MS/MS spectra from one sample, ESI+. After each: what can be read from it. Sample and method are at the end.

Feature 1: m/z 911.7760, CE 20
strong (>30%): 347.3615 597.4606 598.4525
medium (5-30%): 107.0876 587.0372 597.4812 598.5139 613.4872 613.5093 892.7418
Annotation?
Ion formula C57H103N2O6+; adduct and structure open. Another ion of the same compound would help confirm this. Confidence 0.96. RT 8.0 min.
Peak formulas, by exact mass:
  m/z 597.4606 C37H61N2O4+
  m/z 597.4812 C34H65N2O6+
  m/z 598.4525 C37H60NO5+
  m/z 598.5139 C39H68NO3+
  m/z 613.4872 C39H65O5+
  m/z 613.5093 C35H69N2O6+

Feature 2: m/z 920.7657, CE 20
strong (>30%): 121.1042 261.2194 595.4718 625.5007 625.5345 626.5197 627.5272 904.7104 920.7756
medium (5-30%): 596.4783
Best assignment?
Ion formula C59H102NO6+; adduct and structure open. Class: Glycerolipids. Confidence 0.95. RT 7.9 min.
Peak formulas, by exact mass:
  m/z 261.2194 C18H29O+
  m/z 595.4718 C39H63O4+
  m/z 625.5345 C38H73O6+
  m/z 626.5197 C40H68NO4+
  m/z 920.7756 C59H102NO6+ precursor

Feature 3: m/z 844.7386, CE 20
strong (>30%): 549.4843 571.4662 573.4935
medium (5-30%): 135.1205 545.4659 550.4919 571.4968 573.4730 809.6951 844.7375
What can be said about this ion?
Ion formula C53H98NO6+; adduct and structure open. Class: Glycerolipids. Confidence 0.96. RT 7.9 min.
Peak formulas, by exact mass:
  m/z 549.4843 C35H65O4+
  m/z 571.4662 C37H63O4+
  m/z 571.4968 C34H67O6+
  m/z 573.4935 C37H65O4+
  m/z 809.6951 C53H93O5+
  m/z 844.7375 C53H98NO6+ precursor

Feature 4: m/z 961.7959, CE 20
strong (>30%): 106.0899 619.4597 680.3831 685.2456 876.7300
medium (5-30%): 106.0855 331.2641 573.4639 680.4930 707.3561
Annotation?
Ion formula C61H105N2O6+; adduct and structure open. Another ion of the same compound would help confirm this. Confidence 0.97. RT 7.9 min.
Peak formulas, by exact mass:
  m/z 106.0855 C4H12NO2+
  m/z 331.2641 C22H35O2+
  m/z 680.4930 C42H66NO6+

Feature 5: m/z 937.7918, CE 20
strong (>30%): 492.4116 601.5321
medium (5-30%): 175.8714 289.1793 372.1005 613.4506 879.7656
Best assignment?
Ion formula C59H105N2O6+; adduct and structure open. Another ion of the same compound would help confirm this. Confidence 0.95. RT 8.0 min.
Peak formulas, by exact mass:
  m/z 289.1793 C18H25O3+
  m/z 613.4506 C38H61O6+

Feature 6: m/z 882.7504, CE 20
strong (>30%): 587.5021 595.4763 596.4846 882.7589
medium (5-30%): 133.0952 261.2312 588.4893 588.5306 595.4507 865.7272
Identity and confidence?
Ion formula C56H100NO6+; adduct and structure open. Class: Glycerolipids. Confidence 0.96. RT 7.9 min.
Peak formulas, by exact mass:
  m/z 587.5021 C38H67O4+
  m/z 588.5306 C38H70NO3+
  m/z 595.4763 C39H63O4+
  m/z 596.4846 C35H66NO6+
  m/z 865.7272 C56H97O6+
  m/z 882.7589 C56H100NO6+ precursor

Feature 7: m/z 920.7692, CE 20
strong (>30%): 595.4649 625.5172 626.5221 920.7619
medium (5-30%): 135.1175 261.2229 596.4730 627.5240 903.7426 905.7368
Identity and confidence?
Ion formula C59H102NO6+; adduct and structure open. Class: Glycerolipids. Confidence 1.00. RT 7.9 min.
Peak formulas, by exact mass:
  m/z 261.2229 C18H29O+
  m/z 596.4730 C38H62NO4+
  m/z 625.5172 C41H69O4+
  m/z 903.7426 C59H99O6+
  m/z 920.7619 C59H102NO6+ precursor

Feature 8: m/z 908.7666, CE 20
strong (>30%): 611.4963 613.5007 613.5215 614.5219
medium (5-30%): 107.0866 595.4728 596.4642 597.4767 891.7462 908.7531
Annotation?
Ion formula C58H102NO6+; adduct and structure open. Class: Glycerolipids. Confidence 0.95. RT 7.9 min.
Peak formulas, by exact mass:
  m/z 107.0866 C8H11+
  m/z 595.4728 C39H63O4+
  m/z 596.4642 C38H62NO4+
  m/z 613.5215 C40H69O4+
  m/z 891.7462 C58H99O6+

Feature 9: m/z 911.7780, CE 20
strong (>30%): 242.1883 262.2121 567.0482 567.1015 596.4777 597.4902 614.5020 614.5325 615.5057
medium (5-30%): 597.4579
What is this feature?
Ion formula C57H103N2O6+; adduct and structure open. Another ion of the same compound would help confirm this. Confidence 0.94. RT 7.9 min.
Peak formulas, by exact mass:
  m/z 597.4579 C37H61N2O4+
  m/z 597.4902 C39H65O4+
  m/z 614.5325 C36H72NO6+
  m/z 615.5057 C38H67N2O4+

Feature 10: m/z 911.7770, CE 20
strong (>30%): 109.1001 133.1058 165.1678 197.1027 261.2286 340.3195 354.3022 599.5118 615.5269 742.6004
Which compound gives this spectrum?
Ion formula C57H103N2O6+; adduct and structure open. Another ion of the same compound would help confirm this. Confidence 0.97. RT 8.0 min.
Peak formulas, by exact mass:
  m/z 109.1001 C8H13+
  m/z 197.1027 C7H17O6+
  m/z 340.3195 C21H42NO2+
  m/z 354.3022 C21H40NO3+
  m/z 599.5118 C38H67N2O3+
  m/z 615.5269 C35H71N2O6+
  m/z 742.6004 C46H80NO6+

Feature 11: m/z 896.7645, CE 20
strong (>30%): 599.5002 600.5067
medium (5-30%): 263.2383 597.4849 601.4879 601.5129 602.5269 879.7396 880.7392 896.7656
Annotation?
Lipid: TG 54:6 (C57H98O6, [M+NH4]+). Only the total of carbons and double bonds is known. RT 7.9 min.
Peak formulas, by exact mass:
  m/z 263.2383 C18H31O+
  m/z 597.4849 C39H65O4+
  m/z 599.5002 C39H67O4+
  m/z 601.4879 C38H65O5+
  m/z 879.7396 C57H99O6+
  m/z 880.7392 C56H98NO6+
  m/z 896.7656 C57H102NO6+ precursor

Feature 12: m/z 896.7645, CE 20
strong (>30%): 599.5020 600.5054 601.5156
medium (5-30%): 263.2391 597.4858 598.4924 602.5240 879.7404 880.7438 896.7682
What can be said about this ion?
[M+NH4]+ of TG 54:6, C57H98O6 (rule-based lipid annotation). Only the total of carbons and double bonds is known. RT 7.9 min.
Peak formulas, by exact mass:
  m/z 263.2391 C18H31O+
  m/z 597.4858 C39H65O4+
  m/z 599.5020 C39H67O4+
  m/z 601.5156 C39H69O4+
  m/z 879.7404 C57H99O6+
  m/z 880.7438 C56H98NO6+
  m/z 896.7682 C57H102NO6+ precursor

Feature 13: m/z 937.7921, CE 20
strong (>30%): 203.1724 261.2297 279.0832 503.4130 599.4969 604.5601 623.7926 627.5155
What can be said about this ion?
Ion formula C59H105N2O6+; adduct and structure open. Another ion of the same compound would help confirm this. Confidence 0.94. RT 8.1 min.
Peak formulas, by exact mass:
  m/z 279.0832 C21H11O+
  m/z 503.4130 C32H55O4+
  m/z 599.4969 C34H67N2O6+
  m/z 627.5155 C39H67N2O4+

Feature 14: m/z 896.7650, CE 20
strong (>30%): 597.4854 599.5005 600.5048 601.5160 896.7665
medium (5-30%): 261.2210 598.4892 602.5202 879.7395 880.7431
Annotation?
Ion formula C57H102NO6+; adduct and structure open. Class: Glycerolipids. Confidence 1.00. RT 8.0 min.
Peak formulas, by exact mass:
  m/z 261.2210 C18H29O+
  m/z 597.4854 C39H65O4+
  m/z 599.5005 C39H67O4+
  m/z 601.5160 C39H69O4+
  m/z 879.7395 C57H99O6+
  m/z 880.7431 C56H98NO6+
  m/z 896.7665 C57H102NO6+ precursor

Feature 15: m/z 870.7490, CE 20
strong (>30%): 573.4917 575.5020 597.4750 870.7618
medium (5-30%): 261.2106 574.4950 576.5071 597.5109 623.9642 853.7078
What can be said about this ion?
Ion formula C55H100NO6+; adduct and structure open. Class: Glycerolipids. Confidence 0.92. RT 8.1 min.
Peak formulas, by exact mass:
  m/z 573.4917 C37H65O4+
  m/z 575.5020 C37H67O4+
  m/z 597.5109 C36H69O6+
  m/z 870.7618 C55H100NO6+ precursor

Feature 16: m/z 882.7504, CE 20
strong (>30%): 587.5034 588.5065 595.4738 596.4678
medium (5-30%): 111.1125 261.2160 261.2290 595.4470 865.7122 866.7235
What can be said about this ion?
Ion formula C56H100NO6+; adduct and structure open. Class: Glycerolipids. Confidence 0.94. RT 7.9 min.
Peak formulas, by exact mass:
  m/z 587.5034 C38H67O4+
  m/z 595.4738 C39H63O4+
  m/z 596.4678 C38H62NO4+
  m/z 866.7235 C55H96NO6+

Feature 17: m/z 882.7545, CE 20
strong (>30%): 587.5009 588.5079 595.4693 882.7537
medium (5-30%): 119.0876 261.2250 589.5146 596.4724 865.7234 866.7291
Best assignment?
triacylglycerol; TG 53:6; C56H96O6; [M+NH4]+. Sum composition; the individual chains are not resolved. RT 7.9 min.
Peak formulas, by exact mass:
  m/z 587.5009 C38H67O4+
  m/z 589.5146 C38H69O4+
  m/z 595.4693 C39H63O4+
  m/z 865.7234 C56H97O6+
  m/z 882.7537 C56H100NO6+ precursor

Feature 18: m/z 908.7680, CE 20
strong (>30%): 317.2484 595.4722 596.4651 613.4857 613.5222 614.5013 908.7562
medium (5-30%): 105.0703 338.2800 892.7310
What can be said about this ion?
Ion formula C58H102NO6+; adduct and structure open. Class: Glycerolipids. Confidence 0.92. RT 8.0 min.
Peak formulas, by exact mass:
  m/z 105.0703 C8H9+
  m/z 317.2484 C21H33O2+
  m/z 595.4722 C39H63O4+
  m/z 596.4651 C38H62NO4+
  m/z 613.4857 C39H65O5+
  m/z 613.5222 C40H69O4+
  m/z 892.7310 C57H98NO6+

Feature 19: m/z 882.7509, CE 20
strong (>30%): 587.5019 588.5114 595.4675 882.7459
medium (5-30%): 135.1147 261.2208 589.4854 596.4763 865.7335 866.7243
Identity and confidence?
Lipid: TG 53:6 (C56H96O6, [M+NH4]+). Sum composition; the individual chains are not resolved. RT 7.9 min.
Peak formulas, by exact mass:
  m/z 261.2208 C18H29O+
  m/z 587.5019 C38H67O4+
  m/z 589.4854 C37H65O5+
  m/z 595.4675 C39H63O4+
  m/z 865.7335 C56H97O6+
  m/z 866.7243 C55H96NO6+
  m/z 882.7459 C56H100NO6+ precursor

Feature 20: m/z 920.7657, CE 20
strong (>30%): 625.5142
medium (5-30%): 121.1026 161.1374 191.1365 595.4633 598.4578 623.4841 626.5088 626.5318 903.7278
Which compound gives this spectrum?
Ion formula C59H102NO6+; adduct and structure open. Class: Glycerolipids. Confidence 0.95. RT 7.9 min.
Peak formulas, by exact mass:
  m/z 625.5142 C41H69O4+
  m/z 626.5088 C40H68NO4+
  m/z 626.5318 C37H72NO6+

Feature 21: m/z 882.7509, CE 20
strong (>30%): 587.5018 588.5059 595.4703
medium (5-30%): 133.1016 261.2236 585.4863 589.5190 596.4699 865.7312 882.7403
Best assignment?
Ion formula C56H100NO6+; adduct and structure open. Class: Glycerolipids. Confidence 0.98. RT 7.9 min.
Peak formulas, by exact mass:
  m/z 133.1016 C10H13+
  m/z 261.2236 C18H29O+
  m/z 585.4863 C38H65O4+
  m/z 587.5018 C38H67O4+
  m/z 589.5190 C38H69O4+
  m/z 595.4703 C39H63O4+
  m/z 596.4699 C38H62NO4+
  m/z 865.7312 C56H97O6+

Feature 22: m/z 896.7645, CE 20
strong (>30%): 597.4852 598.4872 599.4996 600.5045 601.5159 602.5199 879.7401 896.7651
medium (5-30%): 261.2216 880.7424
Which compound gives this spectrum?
Ion formula C57H102NO6+; adduct and structure open. Class: Glycerolipids. Confidence 1.00. RT 8.0 min.
Peak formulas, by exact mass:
  m/z 261.2216 C18H29O+
  m/z 597.4852 C39H65O4+
  m/z 599.4996 C39H67O4+
  m/z 601.5159 C39H69O4+
  m/z 879.7401 C57H99O6+
  m/z 880.7424 C56H98NO6+
  m/z 896.7651 C57H102NO6+ precursor

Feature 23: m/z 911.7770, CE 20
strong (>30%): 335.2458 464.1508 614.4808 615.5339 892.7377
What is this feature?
Ion formula C57H103N2O6+; adduct and structure open. Another ion of the same compound would help confirm this. Confidence 0.95. RT 8.0 min.
Peak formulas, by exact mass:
  m/z 614.4808 C38H64NO5+

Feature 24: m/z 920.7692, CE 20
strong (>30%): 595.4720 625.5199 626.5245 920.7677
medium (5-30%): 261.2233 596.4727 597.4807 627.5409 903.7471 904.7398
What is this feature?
Ion formula C59H102NO6+; adduct and structure open. Class: Glycerolipids. Confidence 1.00. RT 7.8 min.
Peak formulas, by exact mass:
  m/z 261.2233 C18H29O+
  m/z 595.4720 C39H63O4+
  m/z 625.5199 C41H69O4+
  m/z 903.7471 C59H99O6+
  m/z 904.7398 C58H98NO6+
  m/z 920.7677 C59H102NO6+ precursor

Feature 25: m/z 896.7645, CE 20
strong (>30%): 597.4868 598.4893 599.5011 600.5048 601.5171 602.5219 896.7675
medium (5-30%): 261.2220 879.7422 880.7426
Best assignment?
Ion formula C57H102NO6+; adduct and structure open. Class: Glycerolipids. Confidence 1.00. RT 8.0 min.
Peak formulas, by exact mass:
  m/z 261.2220 C18H29O+
  m/z 597.4868 C39H65O4+
  m/z 599.5011 C39H67O4+
  m/z 601.5171 C39H69O4+
  m/z 879.7422 C57H99O6+
  m/z 880.7426 C56H98NO6+
  m/z 896.7675 C57H102NO6+ precursor

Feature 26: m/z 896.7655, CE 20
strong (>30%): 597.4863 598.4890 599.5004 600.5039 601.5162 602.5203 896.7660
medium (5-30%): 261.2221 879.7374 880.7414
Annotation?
Ion formula C57H102NO6+; adduct and structure open. Class: Glycerolipids. Confidence 1.00. RT 8.0 min.
Peak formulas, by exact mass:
  m/z 261.2221 C18H29O+
  m/z 597.4863 C39H65O4+
  m/z 599.5004 C39H67O4+
  m/z 601.5162 C39H69O4+
  m/z 879.7374 C57H99O6+
  m/z 880.7414 C56H98NO6+
  m/z 896.7660 C57H102NO6+ precursor

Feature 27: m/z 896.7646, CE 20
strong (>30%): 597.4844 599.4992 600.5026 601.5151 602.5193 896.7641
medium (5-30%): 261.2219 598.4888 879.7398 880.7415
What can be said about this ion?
Ion formula C57H102NO6+; adduct and structure open. Class: Glycerolipids. Confidence 1.00. RT 8.0 min.
Peak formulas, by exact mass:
  m/z 261.2219 C18H29O+
  m/z 597.4844 C39H65O4+
  m/z 599.4992 C39H67O4+
  m/z 601.5151 C39H69O4+
  m/z 879.7398 C57H99O6+
  m/z 880.7415 C56H98NO6+
  m/z 896.7641 C57H102NO6+ precursor

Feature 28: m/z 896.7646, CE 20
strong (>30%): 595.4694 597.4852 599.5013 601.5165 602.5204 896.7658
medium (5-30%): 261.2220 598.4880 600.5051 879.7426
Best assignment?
Ion formula C57H102NO6+; adduct and structure open. Class: Glycerolipids. Confidence 0.99. RT 8.1 min.
Peak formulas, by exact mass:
  m/z 261.2220 C18H29O+
  m/z 595.4694 C39H63O4+
  m/z 597.4852 C39H65O4+
  m/z 599.5013 C39H67O4+
  m/z 601.5165 C39H69O4+
  m/z 879.7426 C57H99O6+
  m/z 896.7658 C57H102NO6+ precursor

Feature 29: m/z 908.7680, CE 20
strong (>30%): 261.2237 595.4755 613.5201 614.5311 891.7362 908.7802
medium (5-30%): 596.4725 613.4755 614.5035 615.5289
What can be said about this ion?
Ion formula C58H102NO6+; adduct and structure open. Class: Glycerolipids. Confidence 0.95. RT 8.0 min.
Peak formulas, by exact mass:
  m/z 261.2237 C18H29O+
  m/z 595.4755 C39H63O4+
  m/z 596.4725 C38H62NO4+
  m/z 613.5201 C40H69O4+
  m/z 614.5311 C36H72NO6+
  m/z 615.5289 C40H71O4+
  m/z 891.7362 C58H99O6+
  m/z 908.7802 C58H102NO6+ precursor

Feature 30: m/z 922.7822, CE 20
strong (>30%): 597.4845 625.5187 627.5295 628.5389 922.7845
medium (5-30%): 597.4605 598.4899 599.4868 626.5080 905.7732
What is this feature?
Ion formula C59H104NO6+; adduct and structure open. Class: Glycerolipids. Confidence 0.96. RT 8.0 min.
Peak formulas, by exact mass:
  m/z 597.4845 C39H65O4+
  m/z 625.5187 C41H69O4+
  m/z 626.5080 C40H68NO4+
  m/z 627.5295 C41H71O4+
  m/z 922.7845 C59H104NO6+ precursor

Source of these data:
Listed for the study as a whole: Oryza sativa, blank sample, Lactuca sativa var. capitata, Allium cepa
Mass spectrometer: Waters Xevo G2 Q-Tof
Sample metadata: organism: Actinidia deliciosa; tissue: fruit storage parenchyma(fruit flesh)
Title: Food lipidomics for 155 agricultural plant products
